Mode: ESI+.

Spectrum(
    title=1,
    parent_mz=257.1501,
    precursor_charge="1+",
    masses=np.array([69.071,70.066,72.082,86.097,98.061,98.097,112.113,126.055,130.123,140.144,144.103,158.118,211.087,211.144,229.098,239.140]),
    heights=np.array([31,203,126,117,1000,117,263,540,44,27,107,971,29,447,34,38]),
    ann=["","C4H8N+ (C8H13NO4 lost)","C4H10N+ (C8H11NO4 lost)","C5H12N+ (C7H9NO4 lost)","C5H8NO+ (C7H13NO3 lost)","C6H12N+ (C6H9NO4 lost)","C7H14N+ (C5H7NO4 lost)","C6H8NO2+ (C6H13NO2 lost)","C7H16NO+ (C5H5NO3 lost)","","C7H14NO2+ (C5H7NO2 lost)","C8H16NO2+ (C4H5NO2 lost)","","C11H19N2O2+ (CH2O2 lost)","",""]
)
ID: C12H21N2O4+; most likely C12H20N2O4 as [M+H]+. No structure assigned. Likely class: Carboxylic acids and derivatives. Estimated probability 0.97. Retention 1.5 min.
Possible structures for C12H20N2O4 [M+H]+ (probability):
CCC(C)C(NC(=O)C1CCCN1C=O)C(=O)O (in silico), p=0.09
CCC(C)C(NC(=O)CN1CCCC1=O)C(=O)O, p=0.05
CC(C)CC(NC(=O)C1CCCN1C=O)C(=O)O (in silico), p=0.04
CC(C)CC(NC(=O)CN1CCCC1=O)C(=O)O, p=0.04
something else, p=0.78

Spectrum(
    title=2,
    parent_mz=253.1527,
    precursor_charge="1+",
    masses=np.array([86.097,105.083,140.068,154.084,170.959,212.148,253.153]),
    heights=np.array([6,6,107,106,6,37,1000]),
    ann=["C5H12N+ (C6H10NNaO3 lost)","","C5H11NNaO2+ (C6H11NO lost)","C6H13NNaO2+ (C5H9NO lost)","","","precursor"]
)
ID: C11H22N2NaO3+; most likely C11H22N2O3 as [M+Na]+. No structure assigned. Likely class: Carboxylic acids and derivatives. Estimated probability 0.99. Retention 1.5 min.

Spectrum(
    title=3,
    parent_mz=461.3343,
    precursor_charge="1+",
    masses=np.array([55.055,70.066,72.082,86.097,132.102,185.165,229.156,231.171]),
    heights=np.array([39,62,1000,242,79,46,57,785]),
    ann=["","C4H8N+","C4H10N+","C5H12N+","C6H14NO2+","C10H21N2O+","C11H21N2O3+","C11H23N2O3+"]
)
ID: Ion formula C22H45N4O6+; adduct and structure open. Likely class: Carboxylic acids and derivatives. Estimated probability 0.98. Retention 1.5 min.

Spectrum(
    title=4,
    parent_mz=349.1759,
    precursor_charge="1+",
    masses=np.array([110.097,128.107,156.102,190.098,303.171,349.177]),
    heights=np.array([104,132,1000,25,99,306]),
    ann=["C7H12N+","C7H14NO+","C8H14NO2+ (C10H11NO3 lost)","","C17H23N2O3+ (CH2O2 lost)","precursor"]
)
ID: C18H25N2O5+; most likely C18H24N2O5 as [M+H]+. No structure assigned. Likely class: Carboxylic acids and derivatives. Estimated probability 0.99. Retention 1.5 min.

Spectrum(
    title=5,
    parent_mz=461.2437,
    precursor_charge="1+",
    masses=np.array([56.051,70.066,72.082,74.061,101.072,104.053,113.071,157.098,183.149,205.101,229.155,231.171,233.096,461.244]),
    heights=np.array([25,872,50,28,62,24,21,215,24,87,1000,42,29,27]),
    ann=["","C4H8N+","C4H10N+","","C4H9N2O+","","","C7H13N2O2+","","","C11H21N2O3+","C11H23N2O3+","","precursor"]
)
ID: Ion formula C20H37N4O6S+; adduct and structure open. Likely class: Carboxylic acids and derivatives. Estimated probability 1.00. Retention 1.5 min.

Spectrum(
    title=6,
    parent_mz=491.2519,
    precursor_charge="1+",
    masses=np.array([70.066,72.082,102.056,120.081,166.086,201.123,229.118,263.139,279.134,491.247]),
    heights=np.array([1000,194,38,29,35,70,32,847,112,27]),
    ann=["C4H8N+","C4H10N+","","","","C9H17N2O3+","","C14H19N2O3+","C14H19N2O4+","precursor"]
)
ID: C24H35N4O7+; most likely C24H34N4O7 as [M+H]+. No structure assigned. Likely class: Carboxylic acids and derivatives. Estimated probability 0.96. Retention 1.5 min.
Possible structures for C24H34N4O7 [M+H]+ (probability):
CC(C)C(N)C(=O)NC(CCC(=O)O)C(=O)N1CCCC1C(=O)NC(Cc1ccccc1)C(=O)O (in silico), p=0.21
something else, p=0.79

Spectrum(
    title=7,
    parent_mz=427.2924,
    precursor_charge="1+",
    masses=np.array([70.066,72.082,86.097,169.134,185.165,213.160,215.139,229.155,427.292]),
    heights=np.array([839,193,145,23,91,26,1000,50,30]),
    ann=["C4H8N+","C4H10N+","C5H12N+","","C10H21N2O+","","C10H19N2O3+","C11H21N2O3+ (C10H18N2O2 lost)","precursor"]
)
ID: C21H39N4O5+; most likely C21H38N4O5 as [M+H]+. No structure assigned. Likely class: Polypeptides. Estimated probability 1.00. Retention 1.6 min.
Possible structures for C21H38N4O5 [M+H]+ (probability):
CC(C)CC(NC(=O)C(N)C(C)C)C(=O)N1CCCC1C(=O)NC(C(=O)O)C(C)C, p=0.15
CCC(C)C(NC(=O)C(N)C(C)C)C(=O)N1CCCC1C(=O)NC(C(=O)O)C(C)C (in silico), p=0.07
something else, p=0.78

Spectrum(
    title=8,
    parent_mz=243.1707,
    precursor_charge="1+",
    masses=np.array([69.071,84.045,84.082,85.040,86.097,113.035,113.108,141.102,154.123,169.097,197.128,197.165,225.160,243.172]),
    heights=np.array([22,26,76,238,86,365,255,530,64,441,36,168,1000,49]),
    ann=["","","C5H10N+ (C7H13NO3 lost)","C3H5N2O+ (C9H18O2 lost)","C5H12N+ (C7H11NO3 lost)","C4H5N2O2+ (C8H18O lost)","C6H13N2+ (C6H10O3 lost)","C7H13N2O+ (C5H10O2 lost)","C9H16NO+ (C3H7NO2 lost)","C8H13N2O2+ (C4H10O lost)","","C11H21N2O+ (CH2O2 lost)","C12H21N2O2+ (H2O lost)","precursor"]
)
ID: C12H23N2O3+; most likely C12H22N2O3 as [M+H]+. No structure assigned. Estimated probability 0.96. Retention 1.6 min.

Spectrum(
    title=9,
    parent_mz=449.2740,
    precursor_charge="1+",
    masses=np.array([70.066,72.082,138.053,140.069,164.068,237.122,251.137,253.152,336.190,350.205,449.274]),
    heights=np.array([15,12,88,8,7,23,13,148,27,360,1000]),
    ann=["C4H8N+","","C5H9NNaO2+","","","C10H18N2NaO3+","","","C15H27N3NaO4+ (C6H11NO lost)","C16H29N3NaO4+ (C5H9NO lost)","precursor"]
)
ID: C21H38N4NaO5+; most likely C21H38N4O5 as [M+Na]+. No structure assigned. Estimated probability 1.00. Retention 1.6 min.
Possible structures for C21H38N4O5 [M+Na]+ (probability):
CCC(C)C(NC(=O)C(N)C(C)C)C(=O)N1CCCC1C(=O)NC(C(=O)O)C(C)C (in silico), p=0.06
CCC(C)C(N)C(=O)NC(C(=O)N1CCCC1C(=O)NC(C(=O)O)C(C)C)C(C)C (in silico), p=0.04
CC(C)CC(NC(=O)C(N)C(C)C)C(=O)N1CCCC1C(=O)NC(C(=O)O)C(C)C, p=0.04
something else, p=0.86

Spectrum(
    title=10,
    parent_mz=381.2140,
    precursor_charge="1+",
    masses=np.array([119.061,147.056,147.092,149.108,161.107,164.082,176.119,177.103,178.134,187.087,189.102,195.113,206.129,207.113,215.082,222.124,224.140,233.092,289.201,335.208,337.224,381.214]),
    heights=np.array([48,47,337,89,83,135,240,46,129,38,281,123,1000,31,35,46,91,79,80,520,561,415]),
    ann=["C7H7N2+","C8H7N2O+","C9H11N2+","C9H13N2+","C10H13N2+","C8H10N3O+","C10H14N3+","C10H13N2O+","C10H16N3+","","C11H13N2O+ (C7H16N2O4 lost)","C10H15N2O2+ (C8H14N2O3 lost)","C11H16N3O+ (C7H13NO4 lost)","","","C11H16N3O2+ (C7H13NO3 lost)","C11H18N3O2+ (C7H11NO3 lost)","C12H13N2O3+ (C6H16N2O2 lost)","","C17H27N4O3+ (CH2O2 lost)","C17H29N4O3+ (CO2 lost)","precursor"]
)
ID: C18H29N4O5+; most likely C18H28N4O5 as [M+H]+. No structure assigned. Likely class: Carboxylic acids and derivatives. Estimated probability 0.97. Retention 1.6 min.

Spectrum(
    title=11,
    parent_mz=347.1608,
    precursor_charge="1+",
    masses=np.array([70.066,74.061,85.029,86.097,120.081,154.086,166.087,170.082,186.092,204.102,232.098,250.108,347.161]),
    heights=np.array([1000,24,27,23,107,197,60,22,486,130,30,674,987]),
    ann=["C4H8N+","","","","C8H10N+","C8H12NO2+ (C10H11NO3 lost)","C9H12NO2+ (C9H11NO3 lost)","","C12H12NO+ (C6H11NO4 lost)","C12H14NO2+ (C6H9NO3 lost)","","C13H16NO4+ (C5H7NO lost)","precursor"]
)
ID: Ion formula C18H23N2O5+; adduct and structure open. Likely class: Carboxylic acids and derivatives. Estimated probability 0.98. Retention 1.6 min.

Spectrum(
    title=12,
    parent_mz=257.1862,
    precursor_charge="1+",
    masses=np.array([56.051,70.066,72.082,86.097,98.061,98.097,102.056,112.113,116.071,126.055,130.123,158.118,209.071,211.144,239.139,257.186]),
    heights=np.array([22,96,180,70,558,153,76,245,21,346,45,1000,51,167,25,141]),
    ann=["","C4H8N+ (C9H17NO3 lost)","C4H10N+ (C9H15NO3 lost)","C5H12N+ (C8H13NO3 lost)","C5H8NO+ (C8H17NO2 lost)","C6H12N+ (C7H13NO3 lost)","C4H8NO2+ (C9H17NO lost)","C7H14N+ (C6H11NO3 lost)","","C6H8NO2+ (C7H17NO lost)","C7H16NO+ (C6H9NO2 lost)","C8H16NO2+ (C5H9NO lost)","","C11H19N2O2+ (C2H6O lost)","","precursor"]
)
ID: C13H25N2O3+; most likely C13H24N2O3 as [M+H]+. No structure assigned. Likely class: Carboxylic acids and derivatives. Estimated probability 0.94. Retention 1.6 min.

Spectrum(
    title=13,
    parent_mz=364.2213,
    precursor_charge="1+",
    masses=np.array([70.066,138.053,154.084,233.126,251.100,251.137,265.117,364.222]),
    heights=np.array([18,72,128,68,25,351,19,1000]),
    ann=["C4H8N+","C5H9NNaO2+","C6H13NNaO2+","C11H18N2NaO2+ (C6H13NO2 lost)","C10H16N2NaO4+ (C7H15N lost)","C11H20N2NaO3+ (C6H11NO lost)","C11H18N2NaO4+ (C6H13N lost)","precursor"]
)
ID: C17H31N3NaO4+; most likely C17H31N3O4 as [M+Na]+. No structure assigned. Likely class: Carboxylic acids and derivatives. Estimated probability 0.99. Retention 1.6 min.
Possible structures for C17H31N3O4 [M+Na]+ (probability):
diprotin A, CCC(C)C(N)C(=O)N1CCCC1C(=O)NC(C(=O)O)C(C)CC, p=0.13
something else, p=0.87

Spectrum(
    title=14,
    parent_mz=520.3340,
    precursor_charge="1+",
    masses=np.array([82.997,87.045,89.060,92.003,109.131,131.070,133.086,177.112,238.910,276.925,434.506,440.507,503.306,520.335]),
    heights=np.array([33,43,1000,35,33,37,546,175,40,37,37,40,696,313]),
    ann=["","C4H7O2+","C4H9O2+","","","C6H11O3+","C6H13O3+","C8H17O4+","","","","","C22H47O12+ (NH3 lost)","precursor"]
)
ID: C22H46O12, [M+NH4]+: undecaethylene glycol or an isomer (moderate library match). OCCOCCOCCOCCOCCOCCOCCOCCOCCOCCOCCO. Compound class: Organic oxygen compounds > Organooxygen compounds. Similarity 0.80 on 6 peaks. Retention 1.6 min.

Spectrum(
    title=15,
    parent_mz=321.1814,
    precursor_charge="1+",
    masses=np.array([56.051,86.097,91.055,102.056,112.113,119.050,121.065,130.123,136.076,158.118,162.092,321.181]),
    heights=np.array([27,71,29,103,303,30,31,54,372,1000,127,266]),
    ann=["","C5H12N+","C7H7+","","C7H14N+","C8H7O+","C8H9O+","","C8H10NO+ (C9H15NO3 lost)","C8H16NO2+ (C9H9NO2 lost)","","precursor"]
)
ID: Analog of tyrosyl-proline (NC(Cc1ccc(O)cc1)C(=O)N1CCCC1C(=O)O); mass difference +42.0470, +C3H6. (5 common, 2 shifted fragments) Ion C17H25N2O4+, neutral C17H24N2O4. The scaffold is a hypothesis. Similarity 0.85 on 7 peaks. Retention 1.6 min.

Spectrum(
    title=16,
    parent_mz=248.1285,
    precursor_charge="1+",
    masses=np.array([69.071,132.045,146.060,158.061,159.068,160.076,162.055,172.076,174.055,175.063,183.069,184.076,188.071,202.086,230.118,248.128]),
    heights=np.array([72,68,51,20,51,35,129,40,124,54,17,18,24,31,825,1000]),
    ann=["C5H9+ (C9H9NO3 lost)","C8H6NO+ (C6H12O2 lost)","C9H8NO+ (C5H10O2 lost)","","","C10H10NO+ (C4H8O2 lost)","C9H8NO2+ (C5H10O lost)","C11H10NO+ (C3H8O2 lost)","C10H8NO2+ (C4H10O lost)","","","","","","C14H16NO2+ (H2O lost)","precursor"]
)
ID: C14H18NO3+; most likely C14H17NO3 as [M+H]+. No structure assigned. Likely class: Quinolines and derivatives. Estimated probability 0.88. Retention 1.6 min.

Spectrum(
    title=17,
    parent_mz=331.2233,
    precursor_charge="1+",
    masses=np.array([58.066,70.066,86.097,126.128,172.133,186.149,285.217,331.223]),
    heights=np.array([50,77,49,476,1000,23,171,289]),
    ann=["C3H8N+","C4H8N+","C5H12N+","C8H16N+","C9H18NO2+ (C7H13NO3 lost)","","C15H29N2O3+ (CH2O2 lost)","precursor"]
)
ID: C16H31N2O5+; most likely C16H30N2O5 as [M+H]+. No structure assigned. Likely class: Carboxylic acids and derivatives. Estimated probability 1.00. Retention 1.6 min.

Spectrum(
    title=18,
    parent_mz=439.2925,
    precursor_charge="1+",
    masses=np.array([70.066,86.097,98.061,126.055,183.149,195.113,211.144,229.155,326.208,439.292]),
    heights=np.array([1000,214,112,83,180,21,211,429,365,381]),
    ann=["C4H8N+","C5H12N+","C5H8NO+","C6H8NO2+","C10H19N2O+","","C11H19N2O2+","C11H21N2O3+","C16H28N3O4+ (C6H11NO lost)","precursor"]
)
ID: C22H39N4O5+; most likely C22H38N4O5 as [M+H]+. No structure assigned. Likely class: Polypeptides. Estimated probability 1.00. Retention 1.7 min.
Possible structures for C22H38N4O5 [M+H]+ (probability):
CC(C)CC(N)C(=O)N1CCCC1C(=O)N1CCCC1C(=O)NC(CC(C)C)C(=O)O, p=0.04
CCC(C)C(NC(=O)C1CCCN1C(=O)C1CCCN1C(=O)C(N)CC(C)C)C(=O)O (in silico), p=0.04
CCC(C)C(N)C(=O)N1CCCC1C(=O)N1CCCC1C(=O)NC(C(=O)O)C(C)CC (in silico), p=0.03
CCC(C)C(N)C(=O)N1CCCC1C(=O)N1CCCC1C(=O)NC(CC(C)C)C(=O)O (in silico), p=0.03
something else, p=0.86

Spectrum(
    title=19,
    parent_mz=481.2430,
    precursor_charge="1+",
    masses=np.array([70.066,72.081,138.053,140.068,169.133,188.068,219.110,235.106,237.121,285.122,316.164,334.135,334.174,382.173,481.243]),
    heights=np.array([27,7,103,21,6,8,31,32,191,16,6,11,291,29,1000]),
    ann=["C4H8N+","","C5H9NNaO2+","C5H11NNaO2+","","","","C10H16N2NaO3+","C10H18N2NaO3+","C14H18N2NaO3+ (C10H16N2O2 lost)","","","C15H25N3NaO4+ (C9H9NO lost)","","precursor"]
)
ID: C24H34N4NaO5+; most likely C24H34N4O5 as [M+Na]+. No structure assigned. Likely class: Polypeptides. Estimated probability 0.99. Retention 1.7 min.
Possible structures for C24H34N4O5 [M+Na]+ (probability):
CC(C)C(N)C(=O)N1CCCC1C(=O)N1CCCC1C(=O)NC(Cc1ccccc1)C(=O)O (in silico), p=0.22
something else, p=0.78

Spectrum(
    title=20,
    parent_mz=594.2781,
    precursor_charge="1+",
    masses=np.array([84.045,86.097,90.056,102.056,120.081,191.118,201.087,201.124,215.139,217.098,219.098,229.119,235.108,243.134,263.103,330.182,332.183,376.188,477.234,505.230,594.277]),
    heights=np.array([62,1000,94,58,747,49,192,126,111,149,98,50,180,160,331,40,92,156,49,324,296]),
    ann=["C4H6NO+","C5H12N+","C3H8NO2+","C4H8NO2+","C8H10N+","C11H15N2O+","C8H13N2O4+","C9H17N2O3+","C10H19N2O3+","C12H13N2O2+","C8H15N2O5+","C10H17N2O4+","C12H15N2O3+","C11H19N2O4+","C13H15N2O4+","","C14H26N3O6+","C19H26N3O5+","C23H33N4O7+ (C4H7NO3 lost)","C24H33N4O8+ (C3H7NO2 lost)","precursor"]
)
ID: C27H40N5O10+; most likely C27H39N5O10 as [M+H]+. No structure assigned. Likely class: Polypeptides. Estimated probability 0.99. Retention 1.7 min.
Possible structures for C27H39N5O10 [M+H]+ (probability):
CC(C)CC(NC(=O)C(CC(=O)O)NC(=O)C(N)Cc1ccccc1)C(=O)NC(CCC(=O)O)C(=O)NC(C)C(=O)O (in silico), p=0.15
something else, p=0.85

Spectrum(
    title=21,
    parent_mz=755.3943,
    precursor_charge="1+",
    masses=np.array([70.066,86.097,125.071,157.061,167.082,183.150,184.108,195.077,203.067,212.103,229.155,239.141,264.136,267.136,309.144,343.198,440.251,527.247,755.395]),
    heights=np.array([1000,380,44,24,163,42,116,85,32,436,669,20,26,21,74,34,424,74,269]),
    ann=["C4H8N+","C5H12N+","C6H9N2O+","","C8H11N2O2+","C10H19N2O+","C8H14N3O2+","C9H11N2O3+","","C9H14N3O3+","C11H21N2O3+","","","","","","","C22H35N6O9+","precursor"]
)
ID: C33H55N8O12+; most likely C33H54N8O12 as [M+H]+. No structure assigned. Likely class: Peptidomimetics. Estimated probability 0.99. Retention 1.7 min.
Possible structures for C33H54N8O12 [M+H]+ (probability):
CCC(C)C(NC(=O)C1CCCN1C(=O)C(CC(N)=O)NC(=O)C1CCCN1C(=O)C(NC(=O)C(CC(=O)O)NC(=O)C(N)CO)C(C)CC)C(=O)O (in silico), p=0.10
something else, p=0.90

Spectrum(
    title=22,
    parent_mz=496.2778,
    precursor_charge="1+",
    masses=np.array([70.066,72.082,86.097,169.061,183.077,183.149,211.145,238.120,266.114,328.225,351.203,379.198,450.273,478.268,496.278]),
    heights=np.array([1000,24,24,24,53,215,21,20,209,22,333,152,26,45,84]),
    ann=["C4H8N+","","","","C8H11N2O3+","C10H19N2O+","","","C12H16N3O4+","","C17H27N4O4+ (C6H11NO3 lost)","C18H27N4O5+ (C5H11NO2 lost)","","C23H36N5O6+ (H2O lost)","precursor"]
)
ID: C23H38N5O7+; most likely C23H37N5O7 as [M+H]+. No structure assigned. Likely class: Polypeptides. Estimated probability 0.94. Retention 1.7 min.
Possible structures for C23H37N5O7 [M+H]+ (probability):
CCC(C)C(NC(=O)C1CCCN1C(=O)CNC(=O)C1CCC(=O)N1)C(=O)NC(C(=O)O)C(C)C (in silico), p=0.08
CC(C)CC(NC(=O)C1CCCN1C(=O)CNC(=O)C1CCC(=O)N1)C(=O)NC(C(=O)O)C(C)C (in silico), p=0.06
something else, p=0.86

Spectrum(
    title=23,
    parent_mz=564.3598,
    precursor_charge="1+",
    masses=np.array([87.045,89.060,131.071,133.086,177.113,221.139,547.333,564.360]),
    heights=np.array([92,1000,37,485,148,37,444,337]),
    ann=["C4H7O2+","C4H9O2+ from *CCOCCO","C6H11O3+","C6H13O3+ from *CCOCCOCCO","C8H17O4+ from *CCOCCOCCOCCO","C10H21O5+ from *CCOCCOCCOCCOCCO","C24H51O13+ (NH3 lost)","precursor"]
)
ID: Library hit: dodecaethylene glycol; C24H50O13; [M+NH4]+; OCCOCCOCCOCCOCCOCCOCCOCCOCCOCCOCCOCCO. (Organooxygen compounds). Retention 1.7 min.

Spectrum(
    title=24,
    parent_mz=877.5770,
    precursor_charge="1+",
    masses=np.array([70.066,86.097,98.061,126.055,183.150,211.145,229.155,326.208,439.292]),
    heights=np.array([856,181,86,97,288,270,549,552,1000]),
    ann=["C4H8N+","C5H12N+","C5H8NO+","C6H8NO2+","C10H19N2O+","C11H19N2O2+","C11H21N2O3+","C16H28N3O4+",""]
)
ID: Ion formula C44H77N8O10+; adduct and structure open. Likely class: Polypeptides. Estimated probability 0.99. Retention 1.7 min.

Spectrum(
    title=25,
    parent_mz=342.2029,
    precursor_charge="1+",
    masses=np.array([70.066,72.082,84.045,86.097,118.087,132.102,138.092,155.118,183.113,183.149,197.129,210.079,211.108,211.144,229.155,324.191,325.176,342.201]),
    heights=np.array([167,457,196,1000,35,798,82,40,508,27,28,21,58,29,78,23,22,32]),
    ann=["C4H8N+","C4H10N+","C4H6NO+","C5H12N+","","C6H14NO2+","C8H12NO+","C8H15N2O+ (C8H13NO4 lost)","C9H15N2O2+ (C7H13NO3 lost)","","","","C10H15N2O3+ (C6H13NO2 lost)","","C11H21N2O3+ (C5H7NO2 lost)","","","precursor"]
)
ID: C16H28N3O5+; most likely C16H27N3O5 as [M+H]+. No structure assigned. Likely class: Carboxylic acids and derivatives. Estimated probability 0.83. Retention 1.7 min.
Possible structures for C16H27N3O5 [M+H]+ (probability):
CC(C)CC(NC(=O)C(NC(=O)C1CCC(=O)N1)C(C)C)C(=O)O (in silico), p=0.09
CCC(C)C(NC(=O)C(NC(=O)C1CCC(=O)N1)C(C)C)C(=O)O (in silico), p=0.04
something else, p=0.87

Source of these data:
Source: Pseudomonas aeruginosa
MS platform: Q Exactive Focus
Study design: Training dataset for computational metabolomics workshops. Pseudomonas aeruginosa PA14 wild type is compared with an M1 mutant, alongside medium controls and pooled QC samples.
Preparation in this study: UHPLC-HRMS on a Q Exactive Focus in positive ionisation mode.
This injection: strain: PA14; method: UHPLC-HRMS Q Exactive Focus positive mode; genotype: M1 mutant
Data set: PA M1 PA14 dataset workshop material
